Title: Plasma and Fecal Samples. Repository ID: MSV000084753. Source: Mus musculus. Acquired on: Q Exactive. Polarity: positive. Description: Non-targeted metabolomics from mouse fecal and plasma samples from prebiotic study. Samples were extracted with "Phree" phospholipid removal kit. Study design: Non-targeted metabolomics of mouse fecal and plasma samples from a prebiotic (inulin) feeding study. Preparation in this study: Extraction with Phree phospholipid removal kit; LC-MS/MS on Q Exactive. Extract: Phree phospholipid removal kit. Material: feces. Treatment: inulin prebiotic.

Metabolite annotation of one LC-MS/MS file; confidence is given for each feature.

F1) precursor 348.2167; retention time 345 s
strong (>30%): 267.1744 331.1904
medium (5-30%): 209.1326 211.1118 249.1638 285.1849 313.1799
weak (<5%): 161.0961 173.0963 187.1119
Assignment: C20H30NO4+; most likely C20H26O4 as [M+NH4]+. No structure assigned.
Possible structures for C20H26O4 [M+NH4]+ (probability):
  C=C(CO)c1ccc2c(c1)C(O)CC1C(C)(C(=O)O)CCCC21C (7%)
  15-Hydroxy-7-oxodehydroabietic acid, CC(C)(O)c1ccc2c(c1)C(=O)CC1C(C)(C(=O)O)CCCC21C (3%)
  other (90%)
Peaks:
  249.1638: C19H21+ (loss of CH9NO4)
  267.1744: C19H23O+ (loss of CH7NO3)
  285.1849: C19H25O2+ (loss of CH5NO2)
  313.1799: C20H25O3+ (loss of H2O + NH3)
  331.1904: C20H27O4+ (loss of NH3)

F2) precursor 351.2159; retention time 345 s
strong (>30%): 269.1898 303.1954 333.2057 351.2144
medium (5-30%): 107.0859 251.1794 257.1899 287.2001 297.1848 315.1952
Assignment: No confident match or formula.

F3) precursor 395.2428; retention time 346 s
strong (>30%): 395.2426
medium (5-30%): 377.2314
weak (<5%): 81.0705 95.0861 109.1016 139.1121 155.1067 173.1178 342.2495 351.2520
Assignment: Formula only (level 4): ion C22H35O6+; adduct uncertain.
Peaks:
  81.0705: C6H9+
  95.0861: C7H11+
  109.1016: C8H13+
  139.1121: C9H15O+
  155.1067: C9H15O2+
  173.1178: C9H17O3+
  351.2520: C21H35O4+ (loss of CO2)
  377.2314: C22H33O5+ (loss of H2O)
  395.2426: precursor

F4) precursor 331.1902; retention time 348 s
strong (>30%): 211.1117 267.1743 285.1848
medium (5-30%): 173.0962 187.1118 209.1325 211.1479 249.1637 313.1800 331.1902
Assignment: Ion formula C20H27O4+; adduct and structure open. Class: Prenol lipids.
Peaks:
  173.0962: C12H13O+ (loss of C8H14O3)
  187.1118: C13H15O+ (loss of C7H12O3)
  209.1325: C16H17+ (loss of C4H10O4)
  211.1117: C15H15O+ (loss of C5H12O3)
  211.1479: C16H19+ (loss of C4H8O4)
  249.1637: C19H21+ (loss of CH6O4)
  267.1743: C19H23O+ (loss of CH2O2 + H2O)
  285.1848: C19H25O2+ (loss of CH2O2)
  313.1800: C20H25O3+ (loss of H2O)
  331.1902: precursor

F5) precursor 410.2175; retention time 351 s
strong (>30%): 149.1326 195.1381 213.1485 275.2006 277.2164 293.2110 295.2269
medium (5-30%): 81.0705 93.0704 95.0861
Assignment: Formula only (level 4): C21H31NO7, [M+H]+.
Peaks:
  81.0705: C6H9+
  93.0704: C7H9+
  95.0861: C7H11+
  149.1326: C11H17+
  195.1381: C12H19O2+
  213.1485: C12H21O3+ (loss of C9H11NO4)
  275.2006: C18H27O2+ (loss of C3H5NO5)
  277.2164: C18H29O2+ (loss of C3H3NO5)
  293.2110: C18H29O3+ (loss of C3H3NO4)
  295.2269: C18H31O3+ (loss of C3HNO4)

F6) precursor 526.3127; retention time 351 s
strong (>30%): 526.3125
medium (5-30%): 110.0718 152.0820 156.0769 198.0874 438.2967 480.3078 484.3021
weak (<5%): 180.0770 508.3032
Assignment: C26H44N3O8+; most likely C26H43N3O8 as [M+H]+. No structure assigned.
Peaks:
  110.0718: C5H8N3+
  152.0820: C7H10N3O+
  156.0769: C6H10N3O2+
  180.0770: C8H10N3O2+
  198.0874: C8H12N3O3+
  438.2967: C23H40N3O5+ (loss of C3H4O3)
  480.3078: C25H42N3O6+ (loss of CH2O2)
  484.3021: C24H42N3O7+ (loss of C2H2O)
  508.3032: C26H42N3O7+ (loss of H2O)
  526.3125: precursor

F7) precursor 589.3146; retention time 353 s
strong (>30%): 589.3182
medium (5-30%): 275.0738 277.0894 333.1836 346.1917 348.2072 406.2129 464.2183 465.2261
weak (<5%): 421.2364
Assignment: Unknown.

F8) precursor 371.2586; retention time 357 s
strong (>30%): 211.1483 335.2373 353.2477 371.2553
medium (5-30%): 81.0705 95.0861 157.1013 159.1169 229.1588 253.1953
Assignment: Not annotated.

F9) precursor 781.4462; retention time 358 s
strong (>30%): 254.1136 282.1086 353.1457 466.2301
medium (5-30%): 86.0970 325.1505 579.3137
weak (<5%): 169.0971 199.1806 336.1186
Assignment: No confident match or formula.

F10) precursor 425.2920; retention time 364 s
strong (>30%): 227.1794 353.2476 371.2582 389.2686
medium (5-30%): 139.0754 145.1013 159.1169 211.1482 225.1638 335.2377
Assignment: C24H41O6+; most likely C24H40O6 as [M+H]+. No structure assigned. Class: Steroids and steroid derivatives.
Possible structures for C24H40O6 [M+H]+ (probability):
  CC(CCC(=O)O)C1CCC2C3C(O)C(O)C4CC(O)CCC4(C)C3CC(O)C12C (17%)
  CC(CCC(=O)O)C1(O)CCC2C3C(O)CC4CC(O)CCC4(C)C3CC(O)C21C (12%)
  CC(CCC(=O)O)C1C(O)CC2C3C(O)CC4CC(O)CCC4(C)C3CC(O)C21C (8%)
  1beta-Hydroxycholic acid, CC(CCC(=O)O)C1CCC2C3C(O)CC4CC(O)CC(O)C4(C)C3CC(O)C12C (8%)
  other (55%)
Peaks:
  139.0754: C8H11O2+
  145.1013: C11H13+
  159.1169: C12H15+
  211.1482: C16H19+
  225.1638: C17H21+
  227.1794: C17H23+ (loss of C7H18O6)
  335.2377: C24H31O+ (loss of H10O5)
  353.2476: C24H33O2+ (loss of H8O4)
  371.2582: C24H35O3+ (loss of 3 H2O)
  389.2686: C24H37O4+ (loss of 2 H2O)

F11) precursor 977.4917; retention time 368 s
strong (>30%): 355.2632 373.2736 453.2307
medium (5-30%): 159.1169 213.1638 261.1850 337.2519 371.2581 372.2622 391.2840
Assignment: Ion formula C48H81O16S2+; adduct and structure open. Class: Steroids and steroid derivatives.
Possible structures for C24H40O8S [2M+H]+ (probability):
  Cholic acid 3-sulfate, CC(CCC(=O)O)C1CCC2C3C(O)CC4CC(OS(=O)(=O)O)CCC4(C)C3CC(O)C12C (13%)
  other (87%)
Peaks:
  159.1169: C12H15+
  213.1638: C16H21+
  261.1850: C17H25O2+
  337.2519: C24H33O+
  355.2632: C24H35O2+
  371.2581: C24H35O3+
  373.2736: C24H37O3+
  391.2840: C24H39O4+

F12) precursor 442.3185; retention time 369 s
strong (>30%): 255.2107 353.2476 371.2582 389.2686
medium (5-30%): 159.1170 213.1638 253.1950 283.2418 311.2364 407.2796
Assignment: C24H44NO6+; most likely C24H40O6 as [M+NH4]+. No structure assigned. Class: Steroids and steroid derivatives.
Possible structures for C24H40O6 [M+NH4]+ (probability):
  1b,3a,7b-Trihydroxy-5b-cholanoic acid, CC12CCC3C(C(O)CC4CC(O)CC(O)C43C)C1CCC2C(O)CCCC(=O)O (5%)
  CC(CC(O)C(=O)O)C1CC(O)C2C3C(O)CC4CC(O)CCC4(C)C3CCC12C (4%)
  CC(C(O)CC(=O)O)C1CCC2C3C(O)CC4CC(O)CCC4(C)C3CC(O)C12C (3%)
  other (88%)
Peaks:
  159.1170: C12H15+
  213.1638: C16H21+
  283.2418: C21H31+ (loss of C3H13NO6)
  311.2364: C22H31O+ (loss of C2H13NO5)
  353.2476: C24H33O2+ (loss of H11NO4)
  371.2582: C24H35O3+ (loss of H9NO3)
  389.2686: C24H37O4+ (loss of 2 H2O + NH3)
  407.2796: C24H39O5+ (loss of H2O + NH3)

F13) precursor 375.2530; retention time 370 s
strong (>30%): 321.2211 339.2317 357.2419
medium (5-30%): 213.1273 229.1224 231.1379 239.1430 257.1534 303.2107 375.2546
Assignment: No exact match. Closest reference: a known compound, CC(C=CC(=O)O)C1CCC2C3C(O)C(O)C4CC(O)CCC4(C)C3CCC12C ([M+H-H2O]+ 389.2686), shifted by -14.0157 (-CH2). Ion formula C23H35O4+. The scaffold is a hypothesis.
Peaks:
  213.1273: C15H17O+ (loss of C8H18O3)
  229.1224: C15H17O2+ (loss of C8H18O2)
  231.1379: C15H19O2+ (loss of C8H16O2)
  257.1534: C17H21O2+ (loss of C6H14O2)
  303.2107: C23H27+ (loss of H8O4)
  321.2211: C23H29O+ (loss of 3 H2O)
  339.2317: C23H31O2+ (loss of 2 H2O)
  357.2419: C23H33O3+ (loss of H2O)
  375.2546: precursor

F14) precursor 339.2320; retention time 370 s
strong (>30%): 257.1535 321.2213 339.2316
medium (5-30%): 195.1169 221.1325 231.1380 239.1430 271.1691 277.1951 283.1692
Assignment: Tentative composition C23H31O2+. Co-elutes with F13, which gives this ion as a fragment: possibly formed in the source.
Peaks:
  195.1169: C15H15+ (loss of C8H16O2)
  221.1325: C17H17+ (loss of C6H14O2)
  231.1380: C15H19O2+ (loss of C8H12)
  239.1430: C17H19O+ (loss of C6H12O)
  257.1535: C17H21O2+ (loss of C6H10)
  271.1691: C18H23O2+ (loss of C5H8)
  277.1951: C21H25+ (loss of C2H6O2)
  283.1692: C19H23O2+ (loss of C4H8)
  321.2213: C23H29O+ (loss of H2O)
  339.2316: precursor

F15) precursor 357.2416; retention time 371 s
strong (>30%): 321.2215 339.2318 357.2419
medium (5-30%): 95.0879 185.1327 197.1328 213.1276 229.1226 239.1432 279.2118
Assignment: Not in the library, but it fragments like 9-acetyl-17-hydroxy-10,14-dimethyl-20-oxahexacyclo[11.9.0.0<2,10>.0<4,9>.0<14, 19>.0<19,21>]docosane (CC(=O)C12CCCCC1CC1C3CC4OC45CC(O)CCC5(C)C3CCC12C) offset by -30.0470 = -C2H6. Ion C23H33O3+, neutral C23H32O3. The scaffold is a hypothesis. Possibly an in-source product of F13.
Peaks:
  185.1327: C14H17+ (loss of C9H16O3)
  197.1328: C15H17+ (loss of C8H16O3)
  279.2118: C21H27+ (loss of C2H6O3)
  321.2215: C23H29O+ (loss of 2 H2O)
  339.2318: C23H31O2+ (loss of H2O)
  357.2419: precursor

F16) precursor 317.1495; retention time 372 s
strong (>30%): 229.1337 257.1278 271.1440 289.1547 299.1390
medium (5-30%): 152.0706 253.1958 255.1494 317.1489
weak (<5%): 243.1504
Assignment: C17H21N2O4+; most likely C17H20N2O4 as [M+H]+. No structure assigned. Class: Tetrapyrroles and derivatives.
Possible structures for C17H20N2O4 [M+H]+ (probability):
  CCC1=C(C)C(=O)NC1=Cc1[nH]c(C=O)c(CCC(=O)O)c1C (in silico) (11%)
  CCC1=C(C)C(=Cc2[nH]c(C=O)c(CCC(=O)O)c2C)NC1=O (in silico) (5%)
  other (84%)
Peaks:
  152.0706: C8H10NO2+ (loss of C9H11NO2)
  229.1337: C14H17N2O+ (loss of C3H4O3)
  243.1504: C15H19N2O+ (loss of C2H2O3)
  255.1494: C16H19N2O+ (loss of CH2O3)
  257.1278: C15H17N2O2+ (loss of C2H4O2)
  271.1440: C16H19N2O2+ (loss of CH2O2)
  289.1547: C16H21N2O3+ (loss of CO)
  299.1390: C17H19N2O3+ (loss of H2O)
  317.1489: precursor

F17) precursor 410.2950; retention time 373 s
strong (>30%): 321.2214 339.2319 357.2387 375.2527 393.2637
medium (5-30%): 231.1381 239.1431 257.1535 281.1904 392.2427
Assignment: No annotation.

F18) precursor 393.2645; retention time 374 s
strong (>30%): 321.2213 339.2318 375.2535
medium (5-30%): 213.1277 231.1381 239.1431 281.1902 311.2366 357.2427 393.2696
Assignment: C23H37O5+; most likely C23H36O5 as [M+H]+. No structure assigned.
Possible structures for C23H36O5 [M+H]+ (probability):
  CC(CC(=O)O)C1CCC2C3C(=O)CC4CC(O)CCC4(C)C3CC(O)C12C (17%)
  20,22-dihydrodigoxigenin, CC12CCC(O)CC1CCC1C2CC(O)C2(C)C(C3COC(=O)C3)CCC12O (12%)
  other (71%)
Peaks:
  213.1277: C15H17O+ (loss of C8H20O4)
  231.1381: C15H19O2+ (loss of C8H18O3)
  281.1902: C20H25O+ (loss of C3H12O4)
  311.2366: C22H31O+ (loss of CH6O4)
  321.2213: C23H29O+ (loss of H8O4)
  339.2318: C23H31O2+ (loss of 3 H2O)
  357.2427: C23H33O3+ (loss of 2 H2O)
  375.2535: C23H35O4+ (loss of H2O)

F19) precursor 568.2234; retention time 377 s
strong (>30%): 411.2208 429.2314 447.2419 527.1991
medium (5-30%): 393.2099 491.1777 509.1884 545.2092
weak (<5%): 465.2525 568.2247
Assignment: No annotation.

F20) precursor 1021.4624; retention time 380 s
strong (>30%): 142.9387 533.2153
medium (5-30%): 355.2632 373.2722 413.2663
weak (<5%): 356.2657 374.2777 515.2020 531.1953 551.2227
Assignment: Unknown.

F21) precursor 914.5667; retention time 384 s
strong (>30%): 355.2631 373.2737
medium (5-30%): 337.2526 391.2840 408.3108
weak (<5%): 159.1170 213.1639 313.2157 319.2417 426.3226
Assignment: No annotation.

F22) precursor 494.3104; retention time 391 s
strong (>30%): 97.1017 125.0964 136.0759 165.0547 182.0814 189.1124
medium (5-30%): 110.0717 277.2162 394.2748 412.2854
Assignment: C27H44NO7+; most likely C27H43NO7 as [M+H]+. No structure assigned. Class: Carboxylic acids and derivatives.
Peaks:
  97.1017: C7H13+
  125.0964: C8H13O+
  136.0759: C8H10NO+
  165.0547: C9H9O3+
  182.0814: C9H12NO3+
  189.1124: C9H17O4+
  277.2162: C18H29O2+
  394.2748: C26H36NO2+ (loss of CH8O5)
  412.2854: C26H38NO3+ (loss of CH6O4)

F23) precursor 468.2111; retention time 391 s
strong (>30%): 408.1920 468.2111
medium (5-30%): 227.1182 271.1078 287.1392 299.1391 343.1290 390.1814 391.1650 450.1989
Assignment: C25H30N3O6+; most likely C25H29N3O6 as [M+H]+. No structure assigned. Class: Tetrapyrroles and derivatives.
Possible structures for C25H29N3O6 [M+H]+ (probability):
  CCC1=C(C)C(=Cc2[nH]c(C=C3NC(=O)C(C)=C3CCC(=O)O)c(CCC(=O)O)c2C)NC1=O (in silico) (10%)
  CCC1=C(C)C(=O)NC1=Cc1[nH]c(C=C2NC(=O)C(C)=C2CCC(=O)O)c(CCC(=O)O)c1C (in silico) (3%)
  other (87%)
Peaks:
  227.1182: C14H15N2O+
  271.1078: C15H15N2O3+ (loss of C10H15NO3)
  287.1392: C16H19N2O3+ (loss of C9H11NO3)
  299.1391: C17H19N2O3+ (loss of C8H11NO3)
  343.1290: C18H19N2O5+ (loss of C7H11NO)
  390.1814: C23H24N3O3+ (loss of C2H6O3)
  391.1650: C23H23N2O4+ (loss of C2H7NO2)
  408.1920: C23H26N3O4+ (loss of C2H4O2)
  468.2111: precursor

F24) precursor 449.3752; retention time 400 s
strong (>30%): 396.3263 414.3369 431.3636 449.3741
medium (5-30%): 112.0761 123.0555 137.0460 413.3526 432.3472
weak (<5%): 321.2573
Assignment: C27H49N2O3+; most likely C27H48N2O3 as [M+H]+. No structure assigned. Class: Steroids and steroid derivatives.
Possible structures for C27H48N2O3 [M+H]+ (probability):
  CC(CCC(=O)NCCCN)C1CCC2C3CCC4CC(O)CCC4(C)C3CC(O)C12C (in silico) (10%)
  CC(CCC(=O)NCCCN)C1CCC2C3C(O)CC4CCCCC4(C)C3CC(O)C12C (in silico) (9%)
  other (81%)
Peaks:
  112.0761: C6H10NO+
  123.0555: C6H7N2O+
  321.2573: C24H33+ (loss of C3H16N2O3)
  396.3263: C27H42NO+ (loss of 2 H2O + NH3)
  413.3526: C27H45N2O+ (loss of 2 H2O)
  414.3369: C27H44NO2+ (loss of H2O + NH3)
  431.3636: C27H47N2O2+ (loss of H2O)
  432.3472: C27H46NO3+ (loss of NH3)
  449.3741: precursor

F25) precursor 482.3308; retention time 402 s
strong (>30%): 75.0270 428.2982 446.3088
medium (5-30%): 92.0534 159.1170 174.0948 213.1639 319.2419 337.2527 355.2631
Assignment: C27H48NO4S+; most likely C27H47NO4S as [M+H]+. No structure assigned. Class: Steroids and steroid derivatives.
Possible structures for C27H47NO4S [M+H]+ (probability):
  CSCCNC(=O)CCC(C)C1CCC2C3C(O)CC4CC(O)CCC4(C)C3CC(O)C12C (45%)
  CSCCNC(=O)CCC(C)C1CCC2C3C(O)C(O)C4CC(O)CCC4(C)C3CCC12C (14%)
  CSCCNC(=O)CCC(C)C1C(O)CC2C3C(O)CC4CC(O)CCC4(C)C3CCC21C (in silico) (3%)
  other (38%)
Peaks:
  75.0270: C3H7S+
  92.0534: C3H10NS+
  159.1170: C12H15+
  174.0948: C8H16NOS+
  213.1639: C16H21+
  319.2419: C24H31+ (loss of C3H17NO4S)
  337.2527: C24H33O+ (loss of C3H15NO3S)
  355.2631: C24H35O2+ (loss of C3H13NO2S)
  428.2982: C27H42NOS+ (loss of 3 H2O)
  446.3088: C27H44NO2S+ (loss of 2 H2O)

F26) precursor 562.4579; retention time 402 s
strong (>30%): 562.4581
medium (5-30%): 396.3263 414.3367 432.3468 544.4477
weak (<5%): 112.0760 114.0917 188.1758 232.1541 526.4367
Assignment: C33H60N3O4+; most likely C33H59N3O4 as [M+H]+. No structure assigned. Class: Steroids and steroid derivatives.
Possible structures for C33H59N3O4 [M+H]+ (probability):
  CC(=O)NCCCCNCCCNC(=O)CCC(C)C1CCC2C3CCC4CC(O)CCC4(C)C3CC(O)C12C (30%)
  CC(=O)NCCCCNCCCNC(=O)CCC(C)C1CCC2C3CC(O)C4CC(O)CCC4(C)C3CCC12C (13%)
  N-acetyl-spermidine-CDCA, CC(=O)NCCCCNCCCNC(=O)CCC(C)C1CCC2C3C(O)CC4CC(O)CCC4(C)C3CCC12C (12%)
  other (45%)
Peaks:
  112.0760: C6H10NO+
  114.0917: C6H12NO+
  188.1758: C9H22N3O+
  232.1541: C11H22NO4+
  414.3367: C27H44NO2+ (loss of C6H16N2O2)
  432.3468: C27H46NO3+ (loss of C6H14N2O)
  526.4367: C33H56N3O2+ (loss of 2 H2O)
  544.4477: C33H58N3O3+ (loss of H2O)
  562.4581: precursor

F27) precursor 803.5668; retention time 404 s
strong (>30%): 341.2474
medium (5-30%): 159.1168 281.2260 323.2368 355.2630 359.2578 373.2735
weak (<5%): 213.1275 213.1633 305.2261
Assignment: Not annotated.

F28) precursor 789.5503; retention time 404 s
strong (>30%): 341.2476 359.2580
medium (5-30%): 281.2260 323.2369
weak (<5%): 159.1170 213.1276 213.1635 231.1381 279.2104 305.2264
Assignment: Ion formula C46H77O10+; adduct and structure open. Class: Steroids and steroid derivatives.
Possible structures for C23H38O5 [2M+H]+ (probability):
  Norcholic acid, CC(CC(=O)O)C1CCC2C3C(O)CC4CC(O)CCC4(C)C3CC(O)C12C (30%)
  Noravicholic acid, CC(CC(=O)O)C1C(O)CC2C3C(O)CC4CC(O)CCC4(C)C3CCC21C (16%)
  other (54%)
Peaks:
  281.2260: C21H29+
  323.2369: C23H31O+
  341.2476: C23H33O2+
  359.2580: C23H35O3+

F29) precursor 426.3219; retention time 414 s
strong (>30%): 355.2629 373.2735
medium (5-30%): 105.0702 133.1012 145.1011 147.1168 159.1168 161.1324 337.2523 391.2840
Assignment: Ion formula C24H44NO5+; adduct and structure open. Class: Steroids and steroid derivatives.
Peaks:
  105.0702: C8H9+
  133.1012: C10H13+
  145.1011: C11H13+
  147.1168: C11H15+
  159.1168: C12H15+
  161.1324: C12H17+
  337.2523: C24H33O+ (loss of H11NO4)
  355.2629: C24H35O2+ (loss of H9NO3)
  373.2735: C24H37O3+ (loss of 2 H2O + NH3)
  391.2840: C24H39O4+ (loss of H2O + NH3)

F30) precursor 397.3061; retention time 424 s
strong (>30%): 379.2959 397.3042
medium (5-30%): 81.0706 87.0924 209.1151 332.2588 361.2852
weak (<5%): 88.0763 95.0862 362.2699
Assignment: Unassigned.
